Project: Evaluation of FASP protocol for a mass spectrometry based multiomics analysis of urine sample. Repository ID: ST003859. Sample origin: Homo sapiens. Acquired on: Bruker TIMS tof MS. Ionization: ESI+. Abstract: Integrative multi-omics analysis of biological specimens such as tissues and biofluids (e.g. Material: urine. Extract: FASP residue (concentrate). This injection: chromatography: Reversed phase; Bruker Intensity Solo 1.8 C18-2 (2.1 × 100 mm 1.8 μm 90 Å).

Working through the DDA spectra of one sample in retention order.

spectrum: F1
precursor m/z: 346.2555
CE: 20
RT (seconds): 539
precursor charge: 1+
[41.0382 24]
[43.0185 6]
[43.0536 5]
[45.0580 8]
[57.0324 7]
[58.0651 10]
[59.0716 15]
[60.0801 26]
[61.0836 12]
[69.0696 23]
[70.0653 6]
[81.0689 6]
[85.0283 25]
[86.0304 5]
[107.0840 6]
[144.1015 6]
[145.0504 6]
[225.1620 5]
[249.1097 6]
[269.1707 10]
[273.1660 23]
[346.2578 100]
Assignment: CAR 11:0;O, C18H35NO5, [M+H]+; acylcarnitine by its class-specific fragments. Only the carbons, unsaturation and extra oxygens of the chain are known.
Peak assignments: m/z 41.0382 C3H5+; m/z 43.0185 C2H3O+; m/z 43.0536 C3H7+; m/z 57.0324 C3H5O+; m/z 58.0651 C3H8N+; m/z 60.0801 C3H10N+; m/z 69.0696 C5H9+; m/z 70.0653 C4H8N+; m/z 81.0689 C6H9+; m/z 85.0283 C4H5O2+; m/z 107.0840 C8H11+; m/z 144.1015 C7H14NO2+; m/z 346.2578 precursor

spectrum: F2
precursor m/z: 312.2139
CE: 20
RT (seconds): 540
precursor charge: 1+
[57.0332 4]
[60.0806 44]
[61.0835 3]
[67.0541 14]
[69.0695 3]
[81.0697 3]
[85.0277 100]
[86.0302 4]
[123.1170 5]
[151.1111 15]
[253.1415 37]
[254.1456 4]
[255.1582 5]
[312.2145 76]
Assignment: acylcarnitine; CAR 10:2; C17H29NO4; [M+H]+.
Peak assignments: m/z 57.0332 C3H5O+; m/z 60.0806 C3H10N+; m/z 67.0541 C5H7+; m/z 85.0277 C4H5O2+; m/z 151.1111 C10H15O+; m/z 253.1415 C14H21O4+ (loss of C3H9N); m/z 312.2145 precursor

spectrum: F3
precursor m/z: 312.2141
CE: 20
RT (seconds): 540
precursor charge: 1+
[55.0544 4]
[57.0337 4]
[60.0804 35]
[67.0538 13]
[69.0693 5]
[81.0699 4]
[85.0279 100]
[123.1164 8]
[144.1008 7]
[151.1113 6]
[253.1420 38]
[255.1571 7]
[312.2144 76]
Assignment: Level 3: CAR 10:2 | C17H29NO4 | [M+H]+.
Peak assignments: m/z 55.0544 C4H7+; m/z 57.0337 C3H5O+; m/z 60.0804 C3H10N+; m/z 67.0538 C5H7+; m/z 69.0693 C5H9+; m/z 81.0699 C6H9+; m/z 85.0279 C4H5O2+; m/z 123.1164 C9H15+; m/z 144.1008 C7H14NO2+; m/z 151.1113 C10H15O+; m/z 253.1420 C14H21O4+ (loss of C3H9N); m/z 255.1571 C14H23O4+ (loss of C3H7N); m/z 312.2144 precursor

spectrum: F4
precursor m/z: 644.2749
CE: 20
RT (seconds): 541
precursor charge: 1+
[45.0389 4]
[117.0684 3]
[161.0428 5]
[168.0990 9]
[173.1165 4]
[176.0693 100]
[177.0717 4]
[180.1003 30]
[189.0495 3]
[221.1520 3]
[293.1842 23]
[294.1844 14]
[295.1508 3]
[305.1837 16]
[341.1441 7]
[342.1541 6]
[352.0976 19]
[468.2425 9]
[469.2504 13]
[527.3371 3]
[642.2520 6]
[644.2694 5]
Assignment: No annotation.

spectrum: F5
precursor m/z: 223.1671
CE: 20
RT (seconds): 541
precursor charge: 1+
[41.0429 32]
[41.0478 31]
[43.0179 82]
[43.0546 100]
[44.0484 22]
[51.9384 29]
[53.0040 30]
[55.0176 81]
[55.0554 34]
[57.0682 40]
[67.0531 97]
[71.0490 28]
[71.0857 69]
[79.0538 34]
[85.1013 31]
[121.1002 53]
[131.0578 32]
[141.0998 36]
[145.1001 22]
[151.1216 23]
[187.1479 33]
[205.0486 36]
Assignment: Composition C14H23O2+; not identified further. (p = 0.93).
Peak assignments: m/z 43.0179 C2H3O+; m/z 43.0546 C3H7+; m/z 55.0176 C3H3O+; m/z 67.0531 C5H7+; m/z 71.0490 C4H7O+; m/z 71.0857 C5H11+; m/z 79.0538 C6H7+; m/z 85.1013 C6H13+; m/z 121.1002 C9H13+; m/z 145.1001 C11H13+ (loss of C3H10O2)

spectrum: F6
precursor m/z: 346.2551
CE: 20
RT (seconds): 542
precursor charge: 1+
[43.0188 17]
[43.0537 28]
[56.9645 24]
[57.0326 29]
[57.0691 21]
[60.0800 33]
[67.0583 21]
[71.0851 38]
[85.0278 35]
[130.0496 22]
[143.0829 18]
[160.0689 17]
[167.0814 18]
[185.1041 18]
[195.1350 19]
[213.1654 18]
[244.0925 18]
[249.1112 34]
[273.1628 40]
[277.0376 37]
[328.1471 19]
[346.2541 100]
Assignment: Level 3: CAR 11:0;O | C18H35NO5 | [M+H]+.
Peak assignments: m/z 43.0537 C3H7+; m/z 57.0326 C3H5O+; m/z 57.0691 C4H9+; m/z 60.0800 C3H10N+; m/z 71.0851 C5H11+; m/z 85.0278 C4H5O2+; m/z 130.0496 C5H8NO3+; m/z 346.2541 precursor

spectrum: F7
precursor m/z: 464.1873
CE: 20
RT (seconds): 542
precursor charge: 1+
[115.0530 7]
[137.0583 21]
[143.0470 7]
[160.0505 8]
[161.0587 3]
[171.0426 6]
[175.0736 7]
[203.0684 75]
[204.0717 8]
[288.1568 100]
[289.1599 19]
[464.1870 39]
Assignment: C23H30NO9+; most likely C23H29NO9 as [M+H]+. No structure assigned. Class: Organooxygen compounds. (p = 0.96).
Ranked candidates for C23H29NO9 [M+H]+: COc1cc(C=CC=CC(=O)N2CCCCC2)ccc1OC1OC(C(=O)O)C(O)C(O)C1O (in silico), p=21%; COc1ccc(C=CC=CC(=O)N2CCCCC2)cc1OC1OC(C(=O)O)C(O)C(O)C1O (in silico), p=3%; something else, p=76%
Peak assignments: m/z 115.0530 C9H7+; m/z 137.0583 C8H9O2+; m/z 171.0426 C11H7O2+; m/z 175.0736 C11H11O2+; m/z 203.0684 C12H11O3+; m/z 288.1568 C17H22NO3+; m/z 464.1870 precursor

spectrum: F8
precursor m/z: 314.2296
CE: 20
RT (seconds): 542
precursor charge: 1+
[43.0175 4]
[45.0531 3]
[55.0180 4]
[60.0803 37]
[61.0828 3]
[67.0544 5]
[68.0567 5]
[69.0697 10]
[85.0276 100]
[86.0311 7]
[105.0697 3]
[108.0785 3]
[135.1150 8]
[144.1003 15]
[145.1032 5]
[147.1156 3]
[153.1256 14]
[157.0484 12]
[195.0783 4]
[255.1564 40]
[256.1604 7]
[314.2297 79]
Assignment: Lipid: CAR 10:1 (C17H31NO4, [M+H]+).
Peak assignments: m/z 55.0180 C3H3O+; m/z 60.0803 C3H10N+; m/z 67.0544 C5H7+; m/z 69.0697 C5H9+; m/z 85.0276 C4H5O2+; m/z 135.1150 C10H15+; m/z 144.1003 C7H14NO2+; m/z 153.1256 C10H17O+; m/z 157.0484 C7H9O4+; m/z 255.1564 C14H23O4+ (loss of C3H9N); m/z 314.2297 precursor

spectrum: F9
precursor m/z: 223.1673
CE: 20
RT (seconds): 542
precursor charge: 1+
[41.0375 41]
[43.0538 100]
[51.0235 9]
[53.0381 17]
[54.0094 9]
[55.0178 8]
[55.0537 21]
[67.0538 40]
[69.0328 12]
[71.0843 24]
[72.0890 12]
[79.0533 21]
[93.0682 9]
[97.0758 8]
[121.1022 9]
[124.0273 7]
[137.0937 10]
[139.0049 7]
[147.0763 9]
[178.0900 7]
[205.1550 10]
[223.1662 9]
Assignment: Composition C14H23O2+; not identified further. (p = 0.95).
Peak assignments: m/z 41.0375 C3H5+; m/z 43.0538 C3H7+; m/z 51.0235 C4H3+; m/z 53.0381 C4H5+; m/z 55.0178 C3H3O+; m/z 55.0537 C4H7+; m/z 67.0538 C5H7+; m/z 69.0328 C4H5O+; m/z 71.0843 C5H11+; m/z 79.0533 C6H7+; m/z 223.1662 precursor

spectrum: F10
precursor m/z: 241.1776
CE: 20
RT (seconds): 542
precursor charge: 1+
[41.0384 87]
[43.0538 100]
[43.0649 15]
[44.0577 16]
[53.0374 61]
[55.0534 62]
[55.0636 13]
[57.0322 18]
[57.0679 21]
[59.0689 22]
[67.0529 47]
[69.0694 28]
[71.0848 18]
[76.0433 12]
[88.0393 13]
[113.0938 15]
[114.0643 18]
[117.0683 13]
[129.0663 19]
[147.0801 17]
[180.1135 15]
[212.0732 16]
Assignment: Composition C14H25O3+; not identified further. (p = 0.97).
Peak assignments: m/z 41.0384 C3H5+; m/z 43.0538 C3H7+; m/z 53.0374 C4H5+; m/z 55.0534 C4H7+; m/z 57.0322 C3H5O+; m/z 67.0529 C5H7+; m/z 69.0694 C5H9+; m/z 71.0848 C5H11+; m/z 117.0683 C9H9+; m/z 180.1135 C11H16O2+•

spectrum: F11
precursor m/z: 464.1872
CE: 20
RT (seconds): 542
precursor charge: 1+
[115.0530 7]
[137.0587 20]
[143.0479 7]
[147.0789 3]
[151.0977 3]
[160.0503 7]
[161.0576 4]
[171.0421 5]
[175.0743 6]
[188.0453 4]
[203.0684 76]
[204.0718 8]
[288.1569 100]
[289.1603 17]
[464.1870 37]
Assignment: C23H30NO9+; most likely C23H29NO9 as [M+H]+. No structure assigned. Class: Organooxygen compounds. (p = 0.96).
Ranked candidates for C23H29NO9 [M+H]+: COc1cc(C=CC=CC(=O)N2CCCCC2)ccc1OC1OC(C(=O)O)C(O)C(O)C1O (in silico), p=21%; COc1ccc(C=CC=CC(=O)N2CCCCC2)cc1OC1OC(C(=O)O)C(O)C(O)C1O (in silico), p=3%; something else, p=76%
Peak assignments: m/z 115.0530 C9H7+; m/z 137.0587 C8H9O2+; m/z 143.0479 C10H7O+; m/z 161.0576 C10H9O2+; m/z 171.0421 C11H7O2+; m/z 175.0743 C11H11O2+; m/z 203.0684 C12H11O3+; m/z 288.1569 C17H22NO3+; m/z 464.1870 precursor

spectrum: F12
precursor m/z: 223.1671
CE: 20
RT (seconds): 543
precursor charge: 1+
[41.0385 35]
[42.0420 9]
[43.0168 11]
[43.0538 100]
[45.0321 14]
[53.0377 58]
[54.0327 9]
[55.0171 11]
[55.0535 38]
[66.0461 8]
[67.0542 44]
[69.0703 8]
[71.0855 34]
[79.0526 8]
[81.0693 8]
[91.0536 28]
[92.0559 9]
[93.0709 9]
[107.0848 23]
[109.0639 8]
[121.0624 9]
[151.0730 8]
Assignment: Composition C14H23O2+; not identified further. (p = 0.97).
Peak assignments: m/z 41.0385 C3H5+; m/z 43.0168 C2H3O+; m/z 43.0538 C3H7+; m/z 53.0377 C4H5+; m/z 55.0171 C3H3O+; m/z 55.0535 C4H7+; m/z 67.0542 C5H7+; m/z 69.0703 C5H9+; m/z 71.0855 C5H11+; m/z 81.0693 C6H9+; m/z 91.0536 C7H7+; m/z 107.0848 C8H11+; m/z 109.0639 C7H9O+

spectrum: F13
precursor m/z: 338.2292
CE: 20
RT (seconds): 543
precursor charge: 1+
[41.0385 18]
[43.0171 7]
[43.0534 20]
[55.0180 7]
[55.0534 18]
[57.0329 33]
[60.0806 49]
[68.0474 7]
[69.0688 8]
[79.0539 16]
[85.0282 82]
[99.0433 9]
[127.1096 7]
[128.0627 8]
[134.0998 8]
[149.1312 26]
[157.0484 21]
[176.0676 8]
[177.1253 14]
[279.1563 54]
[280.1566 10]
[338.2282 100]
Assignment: Level 3: CAR 12:3 | C19H31NO4 | [M+H]+.
Peak assignments: m/z 41.0385 C3H5+; m/z 43.0171 C2H3O+; m/z 43.0534 C3H7+; m/z 55.0180 C3H3O+; m/z 55.0534 C4H7+; m/z 57.0329 C3H5O+; m/z 60.0806 C3H10N+; m/z 69.0688 C5H9+; m/z 79.0539 C6H7+; m/z 85.0282 C4H5O2+; m/z 99.0433 C5H7O2+; m/z 149.1312 C11H17+; m/z 157.0484 C7H9O4+; m/z 177.1253 C12H17O+; m/z 279.1563 C16H23O4+ (loss of C3H9N); m/z 338.2282 precursor

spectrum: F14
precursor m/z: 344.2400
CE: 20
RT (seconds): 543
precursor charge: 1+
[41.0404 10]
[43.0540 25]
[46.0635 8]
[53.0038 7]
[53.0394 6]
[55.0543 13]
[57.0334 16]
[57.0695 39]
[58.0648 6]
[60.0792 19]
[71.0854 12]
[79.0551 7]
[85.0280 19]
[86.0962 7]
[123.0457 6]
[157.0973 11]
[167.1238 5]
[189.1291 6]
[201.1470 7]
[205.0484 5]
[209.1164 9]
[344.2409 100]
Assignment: [M+H]+ of CAR 11:1;O, C18H33NO5 (rule-based lipid annotation).
Peak assignments: m/z 43.0540 C3H7+; m/z 55.0543 C4H7+; m/z 57.0334 C3H5O+; m/z 57.0695 C4H9+; m/z 58.0648 C3H8N+; m/z 71.0854 C5H11+; m/z 85.0280 C4H5O2+; m/z 86.0962 C5H12N+; m/z 201.1470 C11H21O3+; m/z 344.2409 precursor

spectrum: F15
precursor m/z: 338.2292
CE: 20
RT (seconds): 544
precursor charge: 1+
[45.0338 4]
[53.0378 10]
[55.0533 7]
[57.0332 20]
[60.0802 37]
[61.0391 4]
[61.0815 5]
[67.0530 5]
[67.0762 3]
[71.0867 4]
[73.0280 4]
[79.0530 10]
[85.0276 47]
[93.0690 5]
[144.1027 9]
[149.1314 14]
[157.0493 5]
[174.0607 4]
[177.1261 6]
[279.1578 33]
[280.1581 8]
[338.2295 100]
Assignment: Lipid: CAR 12:3 (C19H31NO4, [M+H]+).
Peak assignments: m/z 45.0338 C2H5O+; m/z 53.0378 C4H5+; m/z 55.0533 C4H7+; m/z 57.0332 C3H5O+; m/z 60.0802 C3H10N+; m/z 67.0530 C5H7+; m/z 73.0280 C3H5O2+; m/z 79.0530 C6H7+; m/z 85.0276 C4H5O2+; m/z 93.0690 C7H9+; m/z 149.1314 C11H17+; m/z 157.0493 C7H9O4+; m/z 177.1261 C12H17O+; m/z 279.1578 C16H23O4+ (loss of C3H9N); m/z 338.2295 precursor

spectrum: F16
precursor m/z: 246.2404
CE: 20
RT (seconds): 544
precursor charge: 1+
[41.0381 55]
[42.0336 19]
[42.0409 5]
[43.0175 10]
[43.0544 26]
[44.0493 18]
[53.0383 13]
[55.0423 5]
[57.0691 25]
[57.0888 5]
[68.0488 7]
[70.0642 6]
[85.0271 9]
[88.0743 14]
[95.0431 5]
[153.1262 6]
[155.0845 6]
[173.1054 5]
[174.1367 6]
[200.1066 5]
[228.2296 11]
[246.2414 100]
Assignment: Composition C14H32NO2+; not identified further. (p = 0.93).
Peak assignments: m/z 41.0381 C3H5+; m/z 43.0175 C2H3O+; m/z 43.0544 C3H7+; m/z 53.0383 C4H5+; m/z 57.0691 C4H9+; m/z 228.2296 C14H30NO+ (loss of H2O); m/z 246.2414 precursor

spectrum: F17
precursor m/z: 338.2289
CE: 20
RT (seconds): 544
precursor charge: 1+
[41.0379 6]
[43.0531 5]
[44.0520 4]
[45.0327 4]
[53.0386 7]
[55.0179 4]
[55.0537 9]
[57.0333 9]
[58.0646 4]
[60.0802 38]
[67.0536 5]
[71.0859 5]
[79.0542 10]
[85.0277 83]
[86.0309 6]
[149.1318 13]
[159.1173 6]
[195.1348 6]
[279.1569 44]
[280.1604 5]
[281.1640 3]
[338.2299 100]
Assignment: CAR 12:3, C19H31NO4, [M+H]+; acylcarnitine by its class-specific fragments.
Peak assignments: m/z 41.0379 C3H5+; m/z 43.0531 C3H7+; m/z 45.0327 C2H5O+; m/z 53.0386 C4H5+; m/z 55.0179 C3H3O+; m/z 55.0537 C4H7+; m/z 57.0333 C3H5O+; m/z 58.0646 C3H8N+; m/z 60.0802 C3H10N+; m/z 67.0536 C5H7+; m/z 71.0859 C5H11+; m/z 79.0542 C6H7+; m/z 85.0277 C4H5O2+; m/z 149.1318 C11H17+; m/z 279.1569 C16H23O4+ (loss of C3H9N); m/z 338.2299 precursor

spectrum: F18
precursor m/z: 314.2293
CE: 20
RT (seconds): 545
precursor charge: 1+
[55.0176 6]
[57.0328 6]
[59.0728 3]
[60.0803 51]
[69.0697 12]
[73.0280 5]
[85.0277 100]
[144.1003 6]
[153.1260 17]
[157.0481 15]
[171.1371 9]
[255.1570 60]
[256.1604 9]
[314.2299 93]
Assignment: [M+H]+ of CAR 10:1, C17H31NO4 (rule-based lipid annotation).
Peak assignments: m/z 55.0176 C3H3O+; m/z 57.0328 C3H5O+; m/z 60.0803 C3H10N+; m/z 69.0697 C5H9+; m/z 73.0280 C3H5O2+; m/z 85.0277 C4H5O2+; m/z 144.1003 C7H14NO2+; m/z 153.1260 C10H17O+; m/z 157.0481 C7H9O4+; m/z 171.1371 C10H19O2+; m/z 255.1570 C14H23O4+ (loss of C3H9N); m/z 314.2299 precursor

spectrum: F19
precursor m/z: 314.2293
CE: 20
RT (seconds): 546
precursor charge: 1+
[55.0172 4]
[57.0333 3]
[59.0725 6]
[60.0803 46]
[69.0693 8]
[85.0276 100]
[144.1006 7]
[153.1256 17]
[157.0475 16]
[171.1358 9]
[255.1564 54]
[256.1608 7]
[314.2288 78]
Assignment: Fragments are those of a acylcarnitine. Mass fits CAR 10:1, C17H31NO4, as [M+H]+. The chain is known only by its carbons and double bonds.
Peak assignments: m/z 55.0172 C3H3O+; m/z 60.0803 C3H10N+; m/z 69.0693 C5H9+; m/z 85.0276 C4H5O2+; m/z 144.1006 C7H14NO2+; m/z 153.1256 C10H17O+; m/z 157.0475 C7H9O4+; m/z 171.1358 C10H19O2+; m/z 255.1564 C14H23O4+ (loss of C3H9N); m/z 314.2288 precursor

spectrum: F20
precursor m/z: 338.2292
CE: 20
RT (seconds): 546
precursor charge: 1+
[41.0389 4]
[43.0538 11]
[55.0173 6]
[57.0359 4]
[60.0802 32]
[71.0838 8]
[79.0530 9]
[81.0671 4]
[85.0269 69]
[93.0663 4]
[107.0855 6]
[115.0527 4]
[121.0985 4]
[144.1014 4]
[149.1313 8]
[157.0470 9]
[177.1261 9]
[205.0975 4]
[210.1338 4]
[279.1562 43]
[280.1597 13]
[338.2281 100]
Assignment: [M+H]+ of CAR 12:3, C19H31NO4 (rule-based lipid annotation). The chain is known only by its carbons and double bonds.
Peak assignments: m/z 41.0389 C3H5+; m/z 43.0538 C3H7+; m/z 55.0173 C3H3O+; m/z 60.0802 C3H10N+; m/z 79.0530 C6H7+; m/z 85.0269 C4H5O2+; m/z 107.0855 C8H11+; m/z 115.0527 C9H7+; m/z 144.1014 C7H14NO2+; m/z 149.1313 C11H17+; m/z 177.1261 C12H17O+; m/z 279.1562 C16H23O4+ (loss of C3H9N); m/z 338.2281 precursor

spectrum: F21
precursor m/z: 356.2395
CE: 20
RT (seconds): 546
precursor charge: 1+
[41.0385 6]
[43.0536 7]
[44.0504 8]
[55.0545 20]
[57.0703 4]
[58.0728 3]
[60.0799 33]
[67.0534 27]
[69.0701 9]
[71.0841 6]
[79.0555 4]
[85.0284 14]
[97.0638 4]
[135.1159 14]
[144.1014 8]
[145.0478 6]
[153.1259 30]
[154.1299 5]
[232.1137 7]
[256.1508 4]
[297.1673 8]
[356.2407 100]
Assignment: acylcarnitine; CAR 12:2;O; C19H33NO5; [M+H]+.
Peak assignments: m/z 41.0385 C3H5+; m/z 43.0536 C3H7+; m/z 55.0545 C4H7+; m/z 57.0703 C4H9+; m/z 60.0799 C3H10N+; m/z 67.0534 C5H7+; m/z 69.0701 C5H9+; m/z 71.0841 C5H11+; m/z 85.0284 C4H5O2+; m/z 97.0638 C6H9O+; m/z 135.1159 C10H15+; m/z 144.1014 C7H14NO2+; m/z 145.0478 C6H9O4+; m/z 153.1259 C10H17O+; m/z 297.1673 C16H25O5+ (loss of C3H9N); m/z 356.2407 precursor

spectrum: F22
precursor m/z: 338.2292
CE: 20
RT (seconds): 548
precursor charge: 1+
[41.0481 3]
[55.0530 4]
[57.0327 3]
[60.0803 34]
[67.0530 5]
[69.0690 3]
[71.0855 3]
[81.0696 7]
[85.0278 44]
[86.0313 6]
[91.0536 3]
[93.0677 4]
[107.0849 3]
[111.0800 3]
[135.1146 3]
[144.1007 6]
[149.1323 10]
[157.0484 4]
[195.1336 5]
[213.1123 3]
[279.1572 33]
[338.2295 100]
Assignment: CAR 12:3, C19H31NO4, [M+H]+; acylcarnitine by its class-specific fragments. Double-bond position and branching are not determined.
Peak assignments: m/z 55.0530 C4H7+; m/z 57.0327 C3H5O+; m/z 60.0803 C3H10N+; m/z 67.0530 C5H7+; m/z 69.0690 C5H9+; m/z 71.0855 C5H11+; m/z 81.0696 C6H9+; m/z 85.0278 C4H5O2+; m/z 91.0536 C7H7+; m/z 107.0849 C8H11+; m/z 111.0800 C7H11O+; m/z 144.1007 C7H14NO2+; m/z 149.1323 C11H17+; m/z 157.0484 C7H9O4+; m/z 279.1572 C16H23O4+ (loss of C3H9N); m/z 338.2295 precursor

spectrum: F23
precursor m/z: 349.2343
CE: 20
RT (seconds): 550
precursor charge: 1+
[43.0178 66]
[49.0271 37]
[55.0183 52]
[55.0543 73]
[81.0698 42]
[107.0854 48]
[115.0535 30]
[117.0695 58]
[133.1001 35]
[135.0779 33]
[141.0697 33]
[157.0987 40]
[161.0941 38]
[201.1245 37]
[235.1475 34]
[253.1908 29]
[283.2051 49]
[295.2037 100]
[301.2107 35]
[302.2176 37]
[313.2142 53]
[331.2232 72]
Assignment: Composition C21H33O4+; not identified further. (p = 0.99).
Ranked candidates for C21H32O4 [M+H]+: Alfadolone, CC12CC(=O)C3C(CCC4CC(O)CCC43C)C1CCC2C(=O)CO, p=32%; CC(=O)C1(O)CCC2C3CCC4CC(O)CCC4(C)C3C(=O)CC21C, p=17%; 5beta-dihydrocorticosterone, CC12CC(O)C3C(CCC4CC(=O)CCC43C)C1CCC2C(=O)CO, p=14%; something else, p=37%
Peak assignments: m/z 43.0178 C2H3O+; m/z 49.0271 CH5O2+; m/z 55.0183 C3H3O+; m/z 55.0543 C4H7+; m/z 81.0698 C6H9+; m/z 107.0854 C8H11+; m/z 115.0535 C9H7+; m/z 117.0695 C9H9+; m/z 133.1001 C10H13+; m/z 141.0697 C11H9+; m/z 161.0941 C11H13O+; m/z 295.2037 C21H27O+ (loss of 3 H2O); m/z 313.2142 C21H29O2+ (loss of 2 H2O); m/z 331.2232 C21H31O3+ (loss of H2O)

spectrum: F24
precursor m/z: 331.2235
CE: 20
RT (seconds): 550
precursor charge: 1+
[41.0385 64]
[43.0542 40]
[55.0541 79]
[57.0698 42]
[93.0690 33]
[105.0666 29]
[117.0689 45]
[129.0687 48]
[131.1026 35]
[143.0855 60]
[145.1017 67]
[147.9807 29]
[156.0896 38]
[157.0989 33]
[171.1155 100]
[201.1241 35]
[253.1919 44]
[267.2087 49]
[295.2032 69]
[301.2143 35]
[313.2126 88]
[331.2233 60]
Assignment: Composition C21H31O3+; not identified further. May be an in-source fragment. (p = 0.99).
Peak assignments: m/z 41.0385 C3H5+; m/z 43.0542 C3H7+; m/z 55.0541 C4H7+; m/z 57.0698 C4H9+; m/z 93.0690 C7H9+; m/z 117.0689 C9H9+; m/z 129.0687 C10H9+; m/z 143.0855 C11H11+; m/z 171.1155 C13H15+; m/z 267.2087 C20H27+ (loss of CH2O2 + H2O); m/z 295.2032 C21H27O+ (loss of 2 H2O); m/z 301.2143 C20H29O2+ (loss of CH2O); m/z 331.2233 precursor

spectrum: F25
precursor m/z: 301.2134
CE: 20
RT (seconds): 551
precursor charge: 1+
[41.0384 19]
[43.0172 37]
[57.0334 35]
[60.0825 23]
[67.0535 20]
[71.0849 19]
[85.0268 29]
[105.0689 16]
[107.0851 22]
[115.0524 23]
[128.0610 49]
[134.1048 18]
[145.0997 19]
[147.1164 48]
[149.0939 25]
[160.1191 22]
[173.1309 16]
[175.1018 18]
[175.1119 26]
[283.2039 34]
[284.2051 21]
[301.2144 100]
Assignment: Composition C20H29O2+; not identified further. (p = 0.92).
Ranked candidates for C20H28O2 [M+H]+: Oryzalexin C, C=CC1(C)C=C2C(=O)CC3C(C)(C)C(=O)CCC3(C)C2CC1, p=18%; something else, p=82%
Peak assignments: m/z 41.0384 C3H5+; m/z 43.0172 C2H3O+; m/z 57.0334 C3H5O+; m/z 67.0535 C5H7+; m/z 71.0849 C5H11+; m/z 105.0689 C8H9+; m/z 107.0851 C8H11+; m/z 128.0610 C10H8+•; m/z 145.0997 C11H13+; m/z 147.1164 C11H15+; m/z 173.1309 C13H17+; m/z 283.2039 C20H27O+ (loss of H2O); m/z 301.2144 precursor
